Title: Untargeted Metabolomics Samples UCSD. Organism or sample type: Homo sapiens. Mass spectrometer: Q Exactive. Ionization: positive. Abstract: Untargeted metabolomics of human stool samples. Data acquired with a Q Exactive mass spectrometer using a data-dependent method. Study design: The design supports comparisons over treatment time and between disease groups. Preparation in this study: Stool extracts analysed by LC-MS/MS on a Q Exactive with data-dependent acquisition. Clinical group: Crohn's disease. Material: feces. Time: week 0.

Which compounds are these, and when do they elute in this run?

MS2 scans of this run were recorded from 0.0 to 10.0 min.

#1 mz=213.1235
+ [below 15%]:
71.069, 84.081 [C5H10N+], 156.077, 195.088, 196.061
++ [15-50%]:
110.071, 116.071 [C5H10NO2+ loss of C5H7NO], 213.123 [precursor]
+++ [above 50% of base peak]:
70.065 [C4H8N+]
#2 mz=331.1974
+ [below 15%]:
60.045 [C2H6NO+], 72.081 [C4H10N+], 84.081 [C5H10N+], 87.100, 101.071 [C4H9N2O+], 129.102 [C6H13N2O+], 141.066 [C6H9N2O2+], 169.134 [C9H17N2O+], 185.092 [C8H13N2O3+], 198.132, 203.139 [C9H19N2O3+], 204.063, 215.139 [C10H19N2O3+], 242.150 [C11H20N3O3+ loss of C3H7NO2], 314.171 [C14H24N3O5+ loss of NH3], 314.190
++ [15-50%]:
70.065 [C4H8N+], 83.060 [C4H7N2+], 84.044 [C4H6NO+], 129.066 [C5H9N2O2+], 214.155 [C10H20N3O2+], 224.139 [C11H18N3O2+], 225.123 [C11H17N2O3+], 313.187 [C14H25N4O4+ loss of H2O]
+++ [above 50% of base peak]:
86.096 [C5H12N+], 90.055 [C3H8NO2+], 196.145 [C10H18N3O+], 197.129 [C10H17N2O2+]
#3 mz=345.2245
+ [below 15%]:
72.081 [C4H10N+], 81.034 [C5H5O+], 101.107 [C5H13N2+], 110.071 [C5H8N3+], 112.087, 116.071 [C5H10NO2+], 120.066, 130.106, 131.118 [C6H15N2O+], 143.118 [C7H15N2O+], 147.077, 152.057 [C5H6N5O+], 164.930, 175.119 [C6H15N4O2+], 183.149 [C10H19N2O+], 187.108 [C8H15N2O3+], 203.103 [C8H15N2O4+], 216.134 [C9H18N3O3+], 228.171, 242.150, 319.154, 328.198
++ [15-50%]:
70.065 [C4H8N+], 86.096 [C5H12N+], 136.062 [C5H6N5+], 345.224 [precursor]
+++ [above 50% of base peak]:
84.081 [C5H10N+], 129.102 [C6H13N2O+]
#4 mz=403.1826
+ [below 15%]:
72.081 [C4H10N+], 84.044 [C4H6NO+], 84.081 [C5H10N+], 102.055 [C4H8NO2+], 113.071 [C5H9N2O+], 114.055 [C5H8NO2+], 117.074, 156.077 [C6H10N3O2+], 159.076 [C6H11N2O3+], 175.119 [C6H15N4O2+], 217.118 [C9H17N2O4+], 242.113 [C10H16N3O4+], 288.119 [C11H18N3O6+], 288.203, 367.161 [C16H23N4O6+ loss of 2 H2O]
++ [15-50%]:
70.065 [C4H8N+], 74.060 [C3H8NO+], 86.096 [C5H12N+], 110.071 [C5H8N3+], 112.051 [C4H6N3O+], 129.102 [C6H13N2O+], 169.061 [C7H9N2O3+], 187.072 [C7H11N2O4+], 199.108 [C9H15N2O3+], 224.103 [C10H14N3O3+], 270.108 [C11H16N3O5+], 272.098
+++ [above 50% of base peak]:
116.071 [C5H10NO2+]
#5 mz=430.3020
+ [below 15%]:
68.908, 70.065 [C4H8N+], 71.103, 85.084, 86.096 [C5H12N+], 110.071, 112.051, 116.071 [C5H10NO2+], 130.106, 155.118, 183.113 [C9H15N2O2+], 187.108 [C8H15N2O3+], 201.123, 231.170 [C11H23N2O3+], 256.165 [C12H22N3O3+], 273.188, 274.219, 275.188, 281.197 [C14H25N4O2+], 299.207 [C14H27N4O3+], 318.188, 358.371, 430.302 [precursor]
++ [15-50%]:
72.081 [C4H10N+], 84.081 [C5H10N+], 143.118 [C7H15N2O+], 200.140 [C9H18N3O2+]
+++ [above 50% of base peak]:
129.102 [C6H13N2O+]
#6 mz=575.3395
+ [below 15%]:
55.055 [C4H7+], 70.065 [C4H8N+], 91.891, 101.107 [C5H13N2+], 201.124 [C9H17N2O3+], 244.129 [C10H18N3O4+], 245.113 [C10H17N2O5+], 263.144, 296.197 [C15H26N3O3+], 410.431
++ [15-50%]:
112.051 [C4H6N3O+], 130.086 [C6H12NO2+], 142.123 [C8H16NO+], 152.107 [C9H14NO+], 173.129 [C8H17N2O2+], 187.144 [C9H19N2O2+], 197.129 [C10H17N2O2+], 203.103 [C8H15N2O4+], 215.139 [C10H19N2O3+], 226.119 [C10H16N3O3+], 361.207, 575.340 [precursor]
+++ [above 50% of base peak]:
72.081 [C4H10N+], 84.081 [C5H10N+], 86.096 [C5H12N+], 129.102 [C6H13N2O+], 147.113 [C6H15N2O2+], 262.139 [C10H20N3O5+]
#7 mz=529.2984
+ [below 15%]:
86.097 [C5H12N+], 151.901, 167.082 [C8H11N2O2+], 173.092 [C7H13N2O3+], 174.192, 194.890, 195.077 [C9H11N2O3+], 199.108 [C9H15N2O3+], 212.103 [C9H14N3O3+], 214.118 [C9H16N3O3+], 215.139 [C10H19N2O3+], 218.122, 218.885, 244.129 [C10H18N3O4+], 296.755, 297.108 [C13H17N2O6+], 313.151 [C13H21N4O5+], 314.134 [C13H20N3O6+], 511.346, 520.591
++ [15-50%]:
87.055 [C3H7N2O+], 171.149 [C9H19N2O+], 199.144 [C10H19N2O2+], 313.187 [C14H25N4O4+], 331.161 [C13H23N4O6+]
+++ [above 50% of base peak]:
70.065 [C4H8N+], 72.081 [C4H10N+], 217.118 [C9H17N2O4+]
#8 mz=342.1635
+ [below 15%]:
50.001 [CHNNa+], 53.904, 70.065 [C4H8N+], 72.063, 72.081 [C4H10N+], 84.044 [C4H6NO+], 86.096 [C5H12N+], 87.044 [C4H7O2+], 89.060 [C4H9O2+], 105.078, 110.071 [C5H8N3+], 255.131 [C10H20N2NaO4+ loss of C3H5NO2], 294.142 [C12H21N3NaO4+ loss of CH4O2], 318.694, 324.153 [C13H23N3NaO5+ loss of H2O]
++ [15-50%]:
312.153 [C12H23N3NaO5+ loss of CH2O]
+++ [above 50% of base peak]:
342.163 [precursor]
#9 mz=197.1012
+ [below 15%]:
69.034, 82.038, 82.945, 84.081, 86.096, 139.056, 152.068, 152.082, 156.077 [C6H10N3O2+ loss of H4NNa], 180.094
++ [15-50%]:
80.948, 110.071 [C5H8N3+ loss of CH6NNaO2], 153.063, 155.079 [C5H12N2NaO2+ loss of CH2N2], 162.064, 180.074 [C6H11N3NaO2+ loss of NH3], 181.058, 197.101 [precursor]
+++ [above 50% of base peak]:
137.069 [C5H10N2NaO+ loss of CH4N2O], 138.053 [C5H9NNaO2+ loss of CH5N3], 179.090 [C6H12N4NaO+ loss of H2O]
#10 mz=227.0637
+ [below 15%]:
83.060 [C4H7N2+], 84.081 [C5H10N+], 85.048, 86.096, 110.071, 112.051, 117.074, 124.087, 129.066, 137.046, 156.077, 181.097, 209.092, 227.064 [precursor]
++ [15-50%]:
70.065 [C4H8N+]
+++ [above 50% of base peak]:
84.044 [C4H6NO+], 116.071 [C5H10NO2+]
#11 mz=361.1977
+ [below 15%]:
72.081 [C4H10N+], 88.039 [C3H6NO2+], 115.087 [C5H11N2O+], 116.071 [C5H10NO2+], 129.102 [C6H13N2O+], 130.065 [C9H8N+], 132.102 [C6H14NO2+], 140.082 [C6H10N3O+], 143.118 [C7H15N2O+], 157.108 [C6H13N4O+], 158.092 [C6H12N3O2+], 159.091 [C10H11N2+], 185.056, 188.071 [C11H10NO2+], 189.124 [C8H17N2O3+], 203.066, 205.097 [C11H13N2O2+], 231.061, 301.165 [C16H21N4O2+ loss of CH4N2O], 302.150 [C16H20N3O3+ loss of CH5N3], 345.175
++ [15-50%]:
60.056, 86.096 [C5H12N+], 112.087 [C5H10N3+], 344.171 [C17H22N5O3+ loss of NH3]
+++ [above 50% of base peak]:
70.065 [C4H8N+], 175.119 [C6H15N4O2+], 361.198 [precursor]
#12 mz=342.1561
+ [below 15%]:
83.060, 84.081, 86.096, 111.074, 116.071 [C5H10NO2+], 138.066 [C6H8N3O+], 156.077 [C6H10N3O2+], 159.092, 181.097, 188.071, 195.088, 205.098, 215.139, 296.151, 324.145 [C17H18N5O2+ loss of H2O], 325.148, 342.156 [precursor]
++ [15-50%]:
70.065 [C4H8N+]
+++ [above 50% of base peak]:
110.071 [C5H8N3+]
#13 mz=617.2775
+ [below 15%]:
74.060 [C3H8NO+], 77.899, 112.039 [C5H6NO2+], 167.082 [C8H11N2O2+], 188.112, 241.081 [C10H13N2O5+], 241.802, 258.145 [C11H20N3O4+], 314.134 [C13H20N3O6+], 324.119 [C14H18N3O6+], 326.331, 337.291, 343.132, 360.140 [C14H22N3O8+], 370.120 [C10H20N5O10+], 394.368, 414.170, 431.178 [C17H27N4O9+], 452.489, 545.429
++ [15-50%]:
102.055 [C4H8NO2+], 130.050 [C5H8NO3+], 195.077 [C9H11N2O3+], 213.087 [C9H13N2O4+], 413.165
+++ [above 50% of base peak]:
70.065 [C4H8N+], 187.108 [C8H15N2O3+], 342.129 [C14H20N3O7+]
#14 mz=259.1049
+ [below 15%]:
55.935, 71.076, 72.081 [C4H10N+], 84.044 [C4H6NO+], 84.081 [C5H10N+], 96.110, 101.017, 104.141, 112.037 [C3H7NNaO2+], 112.087, 132.077, 193.147, 193.913, 209.869, 217.065, 219.225, 237.908, 242.149, 243.134, 246.822
++ [15-50%]:
70.065 [C4H8N+], 86.096 [C5H12N+], 116.053, 116.071 [C5H10NO2+], 131.073 [C9H9N+•], 132.102 [C6H14NO2+], 188.069 [C9H11NNaO2+ loss of C3H5NO]
+++ [above 50% of base peak]:
259.105 [precursor]
#15 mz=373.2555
+ [below 15%]:
60.056, 101.071 [C4H9N2O+], 102.055 [C4H8NO2+], 110.071 [C5H8N3+], 112.087 [C5H10N3+], 157.108 [C6H13N4O+], 169.133 [C9H17N2O+], 200.139 [C9H18N3O2+], 203.103 [C8H15N2O4+], 227.175 [C12H23N2O2+], 356.229 [C16H30N5O4+ loss of NH3]
++ [15-50%]:
72.081 [C4H10N+], 84.044 [C4H6NO+], 84.081 [C5H10N+], 116.071 [C5H10NO2+], 129.102 [C6H13N2O+], 130.050 [C5H8NO3+], 130.086 [C6H12NO2+], 199.181 [C11H23N2O+], 201.123 [C9H17N2O3+], 211.155 [C10H19N4O+], 260.197 [C12H26N3O3+], 274.187 [C11H24N5O3+ loss of C5H9NO]
+++ [above 50% of base peak]:
70.065 [C4H8N+], 86.096 [C5H12N+], 147.076 [C5H11N2O3+], 147.113 [C6H15N2O2+], 373.255 [precursor]
#16 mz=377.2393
+ [below 15%]:
70.065 [C4H8N+], 72.081 [C4H10N+], 76.040, 84.044, 87.100, 91.892, 102.055, 110.071, 129.103, 133.105, 144.122, 148.061, 159.076, 171.113 [C8H15N2O2+], 173.129 [C8H17N2O2+], 176.066, 183.074, 190.127, 201.124, 202.127, 216.034, 280.127, 333.011
+++ [above 50% of base peak]:
86.096 [C5H12N+], 132.102 [C6H14NO2+], 143.118 [C7H15N2O+], 189.124 [C8H17N2O3+]
#17 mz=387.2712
+ [below 15%]:
60.056, 71.049 [C4H7O+], 84.081 [C5H10N+], 88.076 [C4H10NO+], 89.060, 115.087 [C5H11N2O+], 129.102 [C6H13N2O+], 133.086, 140.082 [C6H10N3O+], 157.108 [C6H13N4O+], 159.076 [C6H11N2O3+], 175.119 [C6H15N4O2+], 183.149 [C10H19N2O+], 203.139 [C9H19N2O3+], 210.160 [C11H20N3O+], 211.144 [C11H19N2O2+], 226.174, 242.197 [C11H24N5O+], 270.192 [C12H24N5O2+], 271.176 [C12H23N4O3+], 330.133, 370.245 [C17H32N5O4+ loss of NH3]
++ [15-50%]:
86.096 [C5H12N+], 112.087 [C5H10N3+], 225.171 [C11H21N4O+], 288.203 [C12H26N5O3+ loss of C5H9NO]
+++ [above 50% of base peak]:
70.065 [C4H8N+], 387.271 [precursor]
#18 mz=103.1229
+ [below 15%]:
58.065 [C3H8N+ loss of C2H7N], 69.070, 87.100
+++ [above 50% of base peak]:
60.081 [C3H10N+ loss of C2H5N], 86.096 [C5H12N+ loss of NH3]
#19 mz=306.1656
+ [below 15%]:
60.045 [C2H6NO+], 87.055 [C3H7N2O+], 97.028, 128.107, 136.062, 174.132, 175.023, 202.127, 288.155
++ [15-50%]:
86.096 [C5H12N+], 152.057, 201.124 [C9H17N2O3+]
+++ [above 50% of base peak]:
173.128 [C8H17N2O2+]

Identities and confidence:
1 (213.1235): Likely formula C10H16N2O3 ([M+H]+, ion C10H17N2O3+). Class: Carboxylic acids and derivatives. It comes off at 0.3 min.
Ranked candidates for C10H16N2O3 [M+H]+: 0.41 Pro-Pro, O=C(O)C1CCCN1C(=O)C1CCCN1; 0.59 something else
2 (331.1974): Likely formula C14H26N4O5 ([M+H]+, ion C14H27N4O5+). It comes off at 0.6 min.
Ranked candidates for C14H26N4O5 [M+H]+: 0.19 Gln-Leu-Ala, CC(C)CC(NC(=O)C(N)CCC(N)=O)C(=O)NC(C)C(=O)O; 0.81 something else
3 (345.2245): Best formula C14H28N6O4 as [M+H]+; not identified further. It comes off at 0.3 min.
4 (403.1826): Likely formula C16H26N4O8 ([M+H]+, ion C16H27N4O8+). (p = 0.97). It comes off at 0.4 min.
Ranked candidates for C16H26N4O8 [M+H]+: 0.18 CC(O)C(NC(=O)CNC(=O)C(N)CCC(=O)O)C(=O)N1CCCC1C(=O)O (in silico); 0.82 something else
5 (430.3020): Likely formula C20H39N5O5 ([M+H]+, ion C20H40N5O5+). It comes off at 0.8 min.
6 (575.3395): Likely formula C25H46N6O9 ([M+H]+, ion C25H47N6O9+). (p = 0.99). It comes off at 0.7 min.
7 (529.2984): Likely formula C23H40N6O8 ([M+H]+, ion C23H41N6O8+). It comes off at 0.9 min.
Ranked candidates for C23H40N6O8 [M+H]+: 0.17 CC(C)C(N)C(=O)NC(C(=O)NC(CC(N)=O)C(=O)N1CCCC1C(=O)NC(C(=O)O)C(C)O)C(C)C (in silico); 0.83 something else
8 (342.1635): Likely formula C13H25N3O6 ([M+Na]+, ion C13H25N3NaO6+). It comes off at 1.0 min.
9 (197.1012): Level 3: C6H14N4O2 | [M+Na]+ | Arginine or isomer | N(CCCC(N)C(=O)O)C(=N)N. It comes off at 0.2 min.
10 (227.0637): Composition C7H12N2NaO5+; not identified further. This ion alone may not settle the call. (p = 0.97). It comes off at 0.3 min.
11 (361.1977): Likely formula C17H24N6O3 ([M+H]+, ion C17H25N6O3+). (p = 0.93). It comes off at 0.8 min.
Ranked candidates for C17H24N6O3 [M+H]+: 0.19 N=C(N)NCCCC(N)C(=O)NC(Cc1c[nH]c2ccccc12)C(=O)O; 0.81 something else
12 (342.1561): Composition C17H20N5O3+; not identified further. Class: Carboxylic acids and derivatives. (p = 1.00). It comes off at 0.7 min.
13 (617.2775): Likely formula C25H40N6O12 ([M+H]+, ion C25H41N6O12+). (p = 0.93). It comes off at 1.0 min.
Ranked candidates for C25H40N6O12 [M+H]+: 0.12 CC(=O)NC(CO)C(=O)NC(CCC(=O)O)C(=O)NC(C(=O)NC(C)C(=O)N1CCCC1C(=O)NC(C)C(=O)O)C(C)O (in silico); 0.88 something else
14 (259.1049): Likely formula C12H16N2O3 ([M+Na]+, ion C12H16N2NaO3+). Class: Carboxylic acids and derivatives. This ion alone may not settle the call. It comes off at 1.1 min.
15 (373.2555): Likely formula C16H32N6O4 ([M+H]+, ion C16H33N6O4+). (p = 0.92). It comes off at 0.4 min.
Ranked candidates for C16H32N6O4 [M+H]+: 0.41 Arg-Val-Val, CC(C)C(NC(=O)C(NC(=O)C(N)CCCN=C(N)N)C(C)C)C(=O)O; 0.59 something else
16 (377.2393): Composition C16H33N4O6+; not identified further. It comes off at 0.7 min.
17 (387.2712): Likely formula C17H34N6O4 ([M+H]+, ion C17H35N6O4+). It comes off at 0.9 min.
18 (103.1229): Composition C5H15N2+; not identified further. It comes off at 0.2 min.
19 (306.1656): Likely formula C12H23N3O6 ([M+H]+, ion C12H24N3O6+). (p = 0.96). It comes off at 0.4 min.
Ranked candidates for C12H23N3O6 [M+H]+: 0.17 Ser-Leu-Ser, CC(C)CC(NC(=O)C(N)CO)C(=O)NC(CO)C(=O)O; 0.03 Leu-Ser-Ser, CC(C)CC(N)C(=O)NC(CO)C(=O)NC(CO)C(=O)O; 0.80 something else
